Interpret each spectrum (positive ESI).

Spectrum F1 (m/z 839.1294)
strong (>30%): 277.034 [C13H9O7+] 303.013 393.081 [C18H17O10+] 839.129 [C38H31O22+ precursor]
medium (5-30%): 235.024 [C11H7O6+] 275.018 [C13H7O7+] 319.008 375.070 [C18H15O9+] 519.114 [C24H23O13+]
weak (<5%): 127.039 219.028 [C11H7O5+] 259.025 [C13H7O6+] 263.019 291.013 [C13H7O8+]
Assignment: Composition C38H31O22+; not identified further. Class: Tannins. (p = 0.98). Eluted at 5.3 min.

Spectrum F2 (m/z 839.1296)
strong (>30%): 277.034 [C13H9O7+] 303.013
medium (5-30%): 69.034 [C4H5O+] 81.034 [C5H5O+] 109.029 [C6H5O2+] 127.039 235.023 [C11H7O6+] 247.023 [C12H7O6+] 263.018 275.018 [C13H7O7+] 291.013 [C13H7O8+] 319.008 375.071 [C18H15O9+] 393.081 [C18H17O10+]
Assignment: Composition C38H31O22+; not identified further. Class: Tannins. (p = 0.98). Eluted at 5.4 min.

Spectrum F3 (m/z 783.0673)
strong (>30%): 277.034 [C13H9O7+] 303.013 337.018 [C14H9O10+]
medium (5-30%): 69.034 [C4H5O+] 81.034 [C5H5O+] 109.029 [C6H5O2+] 127.039 319.009 463.053 [C20H15O13+]
weak (<5%): 235.023 [C11H7O6+] 247.024 276.025 447.057 747.245
Assignment: Composition C34H23O22+; not identified further. Class: Tannins. (p = 0.99). Eluted at 4.7 min.

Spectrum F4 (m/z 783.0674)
strong (>30%): 277.034 [C13H9O7+] 303.013 337.019 [C14H9O10+]
medium (5-30%): 69.034 [C4H5O+] 81.034 [C5H5O+] 109.029 [C6H5O2+] 127.039 219.029 [C11H7O5+] 235.023 [C11H7O6+] 259.022 273.003 319.009 336.673 463.050 [C20H15O13+]
Assignment: Composition C34H23O22+; not identified further. Class: Tannins. (p = 0.99). Eluted at 4.8 min.

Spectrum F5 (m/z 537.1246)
strong (>30%): 81.034 [C5H5O+] 109.029 [C6H5O2+] 537.124 [C24H25O14+ precursor]
medium (5-30%): 69.034 [C4H5O+] 127.039 235.023 [C11H7O6+] 245.008 263.019 [C12H7O7+] 273.004 291.013 [C13H7O8+] 319.009 393.081 [C18H17O10+] 445.039 463.048
Assignment: Ion formula probably C24H25O14+. (p = 0.81). Eluted at 4.7 min.

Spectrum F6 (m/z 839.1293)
strong (>30%): 277.034 [C13H9O7+] 303.013
medium (5-30%): 69.034 [C4H5O+] 81.034 [C5H5O+] 109.029 [C6H5O2+] 127.039 219.028 [C11H7O5+] 235.024 [C11H7O6+] 273.002 275.018 [C13H7O7+] 291.014 [C13H7O8+] 319.008 375.071 [C18H15O9+] 393.081 [C18H17O10+]
Assignment: Composition C38H31O22+; not identified further. Class: Tannins. (p = 0.98). Eluted at 5.2 min.

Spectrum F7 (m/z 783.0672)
strong (>30%): 277.034 [C13H9O7+] 303.013 337.019 [C14H9O10+]
medium (5-30%): 69.034 [C4H5O+] 81.034 [C5H5O+] 109.029 [C6H5O2+] 127.039 275.020 [C13H7O7+] 319.009 463.050 [C20H15O13+] 783.064 [C34H23O22+ precursor]
weak (<5%): 219.029 [C11H7O5+] 235.023 407.023
Assignment: Composition C34H23O22+; not identified further. Class: Tannins. (p = 0.99). Eluted at 5.1 min.

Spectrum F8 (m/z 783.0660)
strong (>30%): 277.034 [C13H9O7+] 303.014 337.019 [C14H9O10+]
medium (5-30%): 69.034 [C4H5O+] 81.034 [C5H5O+] 109.029 [C6H5O2+] 127.039 235.023 [C11H7O6+] 275.018 [C13H7O7+] 319.009 463.049 663.346 783.067 [C34H23O22+ precursor]
weak (<5%): 738.138
Assignment: Composition C34H23O22+; not identified further. Class: Tannins. (p = 0.99). Eluted at 4.9 min.

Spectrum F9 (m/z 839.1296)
strong (>30%): 277.034 [C13H9O7+] 303.013
medium (5-30%): 69.034 [C4H5O+] 81.034 [C5H5O+] 109.029 [C6H5O2+] 127.039 219.029 [C11H7O5+] 235.024 [C11H7O6+] 275.018 [C13H7O7+] 319.008 393.081 [C18H17O10+] 519.112 [C24H23O13+]
weak (<5%): 263.018 291.013 [C13H7O8+]
Assignment: Composition C38H31O22+; not identified further. Class: Tannins. (p = 0.98). Eluted at 5.2 min.

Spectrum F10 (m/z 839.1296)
strong (>30%): 277.034 [C13H9O7+] 303.013
medium (5-30%): 69.034 [C4H5O+] 81.034 [C5H5O+] 109.029 [C6H5O2+] 127.039 235.023 [C11H7O6+] 275.018 [C13H7O7+] 291.013 [C13H7O8+] 319.008 393.081 [C18H17O10+]
weak (<5%): 263.019 [C12H7O7+] 273.003 519.112 [C24H23O13+]
Assignment: Composition C38H31O22+; not identified further. Class: Tannins. (p = 0.98). Eluted at 5.0 min.

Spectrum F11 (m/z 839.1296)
strong (>30%): 277.034 [C13H9O7+] 303.013
medium (5-30%): 69.034 [C4H5O+] 81.034 [C5H5O+] 109.029 [C6H5O2+] 219.029 [C11H7O5+] 235.023 [C11H7O6+] 275.018 [C13H7O7+] 291.014 [C13H7O8+] 319.009 393.082 [C18H17O10+]
weak (<5%): 127.039 263.019 [C12H7O7+] 519.112 [C24H23O13+]
Assignment: Composition C38H31O22+; not identified further. Class: Tannins. (p = 0.98). Eluted at 5.3 min.

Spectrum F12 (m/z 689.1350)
strong (>30%): 153.018 [C7H5O4+]
medium (5-30%): 69.034 [C4H5O+] 88.943 109.029 [C6H5O2+] 127.040 142.074 245.008 269.805 297.060 [C13H13O8+] 319.011 333.329 445.041 [C20H13O12+] 538.695
weak (<5%): 64.945
Assignment: Likely formula C31H28O18 ([M+H]+, ion C31H29O18+). (p = 0.91). Eluted at 5.2 min.

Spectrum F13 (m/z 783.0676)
strong (>30%): 277.034 [C13H9O7+] 303.013 337.019 [C14H9O10+]
medium (5-30%): 69.034 [C4H5O+] 81.034 [C5H5O+] 109.029 [C6H5O2+] 127.039 275.020 [C13H7O7+] 319.009 321.024 [C14H9O9+] 445.041 [C20H13O12+] 463.051 [C20H15O13+]
weak (<5%): 207.824 407.021
Assignment: Composition C34H23O22+; not identified further. Class: Tannins. (p = 0.99). Eluted at 4.8 min.

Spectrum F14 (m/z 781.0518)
strong (>30%): 319.008 337.019 [C14H9O10+] 781.052 [C34H21O22+ precursor]
medium (5-30%): 109.028 [C6H5O2+] 235.024 [C11H7O6+] 247.023 [C12H7O6+] 273.003 291.014 [C13H7O8+] 300.999 445.039 [C20H13O12+]
weak (<5%): 219.029 [C11H7O5+] 245.008 263.018 463.050
Assignment: Composition C34H21O22+; not identified further. Class: Tannins. (p = 0.97). Eluted at 4.9 min.

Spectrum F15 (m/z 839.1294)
strong (>30%): 277.034 [C13H9O7+] 303.013
medium (5-30%): 69.034 [C4H5O+] 81.034 [C5H5O+] 109.029 [C6H5O2+] 127.039 219.029 [C11H7O5+] 235.023 [C11H7O6+] 275.017 319.008 375.069 393.081 [C18H17O10+]
weak (<5%): 273.002 291.013 [C13H7O8+]
Assignment: Composition C38H31O22+; not identified further. Class: Tannins. (p = 0.98). Eluted at 5.3 min.

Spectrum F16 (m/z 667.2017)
strong (>30%): 139.039 [C7H7O3+] 181.049 [C9H9O4+] 193.086 [C11H13O3+] 361.128 [C19H21O7+]
medium (5-30%): 151.039 [C8H7O3+] 163.039 [C9H7O3+] 169.049 [C8H9O4+] 205.086 [C12H13O3+] 301.070 [C16H13O6+] 307.081 [C15H15O7+] 319.081 [C16H15O7+] 343.118 [C19H19O6+]
weak (<5%): 181.086 [C10H13O3+] 331.116
Assignment: Likely formula C34H34O14 ([M+H]+, ion C34H35O14+). Class: Flavonoids. (p = 0.98). Eluted at 5.0 min.

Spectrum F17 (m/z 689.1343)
strong (>30%): 153.018 [C7H5O4+]
medium (5-30%): 69.034 [C4H5O+] 89.095 109.029 [C6H5O2+] 127.040 222.973 [C5H3O10+] 297.062 [C13H13O8+] 393.076 445.041 [C20H13O12+] 607.903
Assignment: Likely formula C31H28O18 ([M+H]+, ion C31H29O18+). Class: Tannins. (p = 0.92). Eluted at 5.2 min.

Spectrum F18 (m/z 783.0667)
strong (>30%): 277.035 [C13H9O7+] 303.013 337.019 [C14H9O10+]
medium (5-30%): 69.034 [C4H5O+] 69.045 81.034 [C5H5O+] 109.029 [C6H5O2+] 315.203 319.010 336.657 354.939
Assignment: Composition C34H23O22+; not identified further. Class: Tannins. (p = 0.99). Eluted at 4.6 min.

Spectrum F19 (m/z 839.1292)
strong (>30%): 277.034 [C13H9O7+] 303.013
medium (5-30%): 69.034 [C4H5O+] 81.034 [C5H5O+] 109.029 [C6H5O2+] 127.039 219.028 235.024 [C11H7O6+] 273.003 275.018 [C13H7O7+] 291.014 [C13H7O8+] 319.008 375.071 [C18H15O9+] 393.081 [C18H17O10+]
Assignment: Composition C38H31O22+; not identified further. Class: Tannins. (p = 0.98). Eluted at 5.3 min.

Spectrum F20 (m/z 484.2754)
strong (>30%): 99.081 [C6H11O+] 173.154 [C10H21O2+]
medium (5-30%): 71.086 [C5H11+] 73.029 [C3H5O2+] 85.029 [C4H5O2+] 97.029 [C5H5O2+] 115.039 [C5H7O3+] 127.039 129.127 [C8H17O+] 133.050 [C5H9O4+] 145.050 [C6H9O4+] 336.708
weak (<5%): 163.059 336.673
Assignment: Likely formula C21H38O11 ([M+NH4]+, ion C21H42NO11+). Class: Fatty Acyls. (p = 0.97). Eluted at 5.1 min.

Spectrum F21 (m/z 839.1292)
strong (>30%): 277.034 [C13H9O7+] 303.013
medium (5-30%): 69.034 [C4H5O+] 81.034 [C5H5O+] 109.029 [C6H5O2+] 127.039 219.028 [C11H7O5+] 235.024 [C11H7O6+] 273.003 275.018 [C13H7O7+] 291.013 [C13H7O8+] 319.008 375.072 [C18H15O9+] 393.082 [C18H17O10+]
Assignment: Composition C38H31O22+; not identified further. Class: Tannins. (p = 0.98). Eluted at 5.2 min.

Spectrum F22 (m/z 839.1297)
strong (>30%): 277.034 [C13H9O7+] 303.014
medium (5-30%): 69.034 [C4H5O+] 81.034 [C5H5O+] 109.029 [C6H5O2+] 127.039 219.029 [C11H7O5+] 235.024 [C11H7O6+] 263.019 [C12H7O7+] 275.018 [C13H7O7+] 291.012 319.008 375.072 [C18H15O9+] 393.080
Assignment: Composition C38H31O22+; not identified further. Class: Tannins. (p = 0.98). Eluted at 5.4 min.

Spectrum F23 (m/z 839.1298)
strong (>30%): 277.034 [C13H9O7+] 303.013
medium (5-30%): 69.034 [C4H5O+] 81.034 [C5H5O+] 109.029 [C6H5O2+] 127.039 219.029 [C11H7O5+] 235.024 [C11H7O6+] 263.018 [C12H7O7+] 275.018 [C13H7O7+] 291.013 [C13H7O8+] 319.008 393.081 [C18H17O10+] 519.113 [C24H23O13+]
Assignment: Composition C38H31O22+; not identified further. Class: Tannins. (p = 0.98). Eluted at 5.2 min.

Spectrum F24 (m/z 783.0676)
strong (>30%): 277.034 [C13H9O7+] 303.013 337.019 [C14H9O10+]
medium (5-30%): 69.034 [C4H5O+] 81.034 [C5H5O+] 109.029 [C6H5O2+] 127.039 235.023 [C11H7O6+] 319.010 463.054 [C20H15O13+] 783.072 [C34H23O22+ precursor]
weak (<5%): 276.027 407.029 473.071
Assignment: Composition C34H23O22+; not identified further. Class: Tannins. (p = 0.99). Eluted at 4.7 min.

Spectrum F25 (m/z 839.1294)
strong (>30%): 277.034 [C13H9O7+] 303.013
medium (5-30%): 69.034 [C4H5O+] 81.034 [C5H5O+] 109.029 [C6H5O2+] 127.039 219.029 [C11H7O5+] 235.024 [C11H7O6+] 273.002 291.013 [C13H7O8+] 319.008 375.071 [C18H15O9+] 393.081 [C18H17O10+] 839.130 [C38H31O22+ precursor]
Assignment: Composition C38H31O22+; not identified further. Class: Tannins. (p = 0.98). Eluted at 5.2 min.

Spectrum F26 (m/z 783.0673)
strong (>30%): 277.034 [C13H9O7+] 303.013 337.018 [C14H9O10+]
medium (5-30%): 69.034 [C4H5O+] 81.034 [C5H5O+] 109.029 [C6H5O2+] 127.039 235.022 273.004 276.026 319.008 463.049 [C20H15O13+] 783.075 [C34H23O22+ precursor]
weak (<5%): 259.023 [C13H7O6+]
Assignment: Composition C34H23O22+; not identified further. Class: Tannins. (p = 0.99). Eluted at 4.9 min.

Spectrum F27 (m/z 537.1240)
strong (>30%): 81.034 [C5H5O+] 109.029 [C6H5O2+] 235.023 [C11H7O6+] 537.124 [C24H25O14+ precursor]
medium (5-30%): 69.034 [C4H5O+] 127.039 245.008 263.019 [C12H7O7+] 273.002 291.013 [C13H7O8+] 319.008 393.082 [C18H17O10+] 445.039 463.043
Assignment: Ion formula probably C24H25O14+. (p = 0.81). Eluted at 5.0 min.

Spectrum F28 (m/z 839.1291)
strong (>30%): 277.034 [C13H9O7+] 303.013
medium (5-30%): 69.034 [C4H5O+] 81.034 [C5H5O+] 109.029 [C6H5O2+] 127.039 235.024 [C11H7O6+] 275.019 [C13H7O7+] 319.008 393.081 [C18H17O10+] 519.114 [C24H23O13+]
weak (<5%): 263.019 [C12H7O7+] 291.014 839.126 [C38H31O22+ precursor]
Assignment: Composition C38H31O22+; not identified further. Class: Tannins. (p = 0.98). Eluted at 5.0 min.

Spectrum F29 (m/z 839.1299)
strong (>30%): 277.034 [C13H9O7+] 303.013 839.129 [C38H31O22+ precursor]
medium (5-30%): 275.018 [C13H7O7+] 291.014 [C13H7O8+] 319.008 375.072 [C18H15O9+] 393.080 [C18H17O10+] 519.115 [C24H23O13+]
weak (<5%): 219.028 235.023 [C11H7O6+] 247.024 [C12H7O6+] 263.019 445.038
Assignment: Composition C38H31O22+; not identified further. Class: Tannins. (p = 0.98). Eluted at 5.4 min.

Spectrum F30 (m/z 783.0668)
strong (>30%): 277.034 [C13H9O7+] 303.013 337.018 [C14H9O10+]
medium (5-30%): 69.034 [C4H5O+] 81.034 [C5H5O+] 109.028 [C6H5O2+] 127.039 235.024 [C11H7O6+] 245.009 275.019 [C13H7O7+] 319.010 463.051 [C20H15O13+]
weak (<5%): 219.028 783.061 [C34H23O22+ precursor]
Assignment: Composition C34H23O22+; not identified further. Class: Tannins. (p = 0.99). Eluted at 4.9 min.

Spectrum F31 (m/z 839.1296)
strong (>30%): 277.034 [C13H9O7+] 303.013
medium (5-30%): 69.034 [C4H5O+] 81.034 [C5H5O+] 109.029 [C6H5O2+] 219.029 [C11H7O5+] 235.023 [C11H7O6+] 275.018 [C13H7O7+] 319.008 393.081 [C18H17O10+] 519.113 [C24H23O13+]
weak (<5%): 127.039 273.002 291.013 [C13H7O8+]
Assignment: Composition C38H31O22+; not identified further. Class: Tannins. (p = 0.98). Eluted at 5.2 min.

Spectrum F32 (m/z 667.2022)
strong (>30%): 139.039 [C7H7O3+] 181.049 [C9H9O4+] 193.086 [C11H13O3+] 319.081 [C16H15O7+] 361.128 [C19H21O7+]
medium (5-30%): 151.039 [C8H7O3+] 163.039 [C9H7O3+] 169.050 [C8H9O4+] 181.086 [C10H13O3+] 205.086 [C12H13O3+] 301.071 [C16H13O6+] 307.081 [C15H15O7+] 331.117 [C18H19O6+] 343.118 [C19H19O6+]
Assignment: Likely formula C34H34O14 ([M+H]+, ion C34H35O14+). Class: Flavonoids. (p = 0.98). Eluted at 5.0 min.

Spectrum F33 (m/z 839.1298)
strong (>30%): 277.034 [C13H9O7+] 303.013
medium (5-30%): 69.034 [C4H5O+] 81.034 [C5H5O+] 109.029 127.039 235.025 247.024 [C12H7O6+] 259.024 [C13H7O6+] 273.003 275.017 291.014 319.011 393.082
Assignment: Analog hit: Pedunculagin | O=CC1OC(=O)c2cc(O)c(O)c(O)c2-c2c(cc(O)c(O)c2O)C(=O)OC1C1OC(=O)c2cc(O)c(O)c(O)c2-c2c(cc(O)c(O)c2O)C(=O)OCC1O | [M+H]+ | delta +54.0470 | +C4H6. Formula C38H30O22, [M+H]+. The scaffold is a hypothesis. Eluted at 5.4 min.

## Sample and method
Source: Boswellia sacra
MS platform: Orbitrap Fusion
Run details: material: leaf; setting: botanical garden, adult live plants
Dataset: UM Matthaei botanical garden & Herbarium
Keywords: Plant peptides
